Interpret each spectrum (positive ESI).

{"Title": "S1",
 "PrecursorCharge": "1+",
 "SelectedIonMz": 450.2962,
 "ions": [[110.070, 43, "C5H8N3+"], [121.100, 4, "C9H13+"], [136.060, 7, "C4H10NO4+"], [139.052, 4], [156.041, 4], [156.076, 40, "C6H10N3O2+"], [157.080, 7], [404.290, 34, "C23H38N3O3+ loss of CH2O2"], [405.294, 10], [406.306, 6, "C23H40N3O3+ loss of CO2"], [407.304, 4], [433.269, 4, "C24H37N2O5+ loss of NH3"], [448.275, 4], [450.295, 100, "C24H40N3O5+ precursor"]]}
Likely formula C24H39N3O5 ([M+H]+, ion C24H40N3O5+). Likely class: Carboxylic acids and derivatives. (p = 0.83). Retention time: 4.2 min.

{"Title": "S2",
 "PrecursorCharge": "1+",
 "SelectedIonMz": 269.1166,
 "ions": [[95.084, 6, "C7H11+"], [105.069, 9, "C8H9+"], [107.049, 7, "C7H7O+"], [119.084, 7, "C9H11+"], [133.064, 22, "C9H9O+"], [135.081, 7], [147.081, 5], [162.066, 10], [166.074, 6], [175.074, 100, "C11H11O2+ loss of C6H6O"], [176.076, 14], [194.070, 6], [209.095, 11, "C15H13O+ loss of C2H4O2"], [269.120, 8]]}
The ion is C17H17O3+. (p = 1.00). Retention time: 4.4 min.
Ranked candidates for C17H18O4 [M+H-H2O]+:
  Diphenolic acid, CC(CCC(=O)O)(c1ccc(O)cc1)c1ccc(O)cc1 0.30
  not listed 0.70

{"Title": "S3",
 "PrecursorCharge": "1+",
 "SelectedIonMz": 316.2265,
 "ions": [[101.058, 4, "C5H9O2+"], [134.096, 12, "C9H12N+"], [135.099, 3], [146.096, 4, "C10H12N+"], [147.107, 4], [149.059, 4, "C9H9O2+"], [160.110, 8, "C11H14N+"], [161.057, 3, "C10H9O2+"], [216.174, 50, "C15H22N+"], [217.175, 10], [253.091, 3], [271.109, 9], [286.180, 7, "C18H24NO2+ loss of C2H6"], [316.227, 100, "C20H30NO2+ precursor"]]}
The ion is C20H30NO2+. (p = 0.99). Retention time: 4.1 min.

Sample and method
Sample origin: Ceratotherium simum simum
MS platform: maXis
Preparation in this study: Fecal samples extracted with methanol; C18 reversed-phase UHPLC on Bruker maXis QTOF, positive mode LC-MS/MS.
Extract: methanol
Method: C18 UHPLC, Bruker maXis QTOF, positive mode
Material: feces
Data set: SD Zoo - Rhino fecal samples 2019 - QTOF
Keywords: rhino, transition, fecal metabolome
Accession: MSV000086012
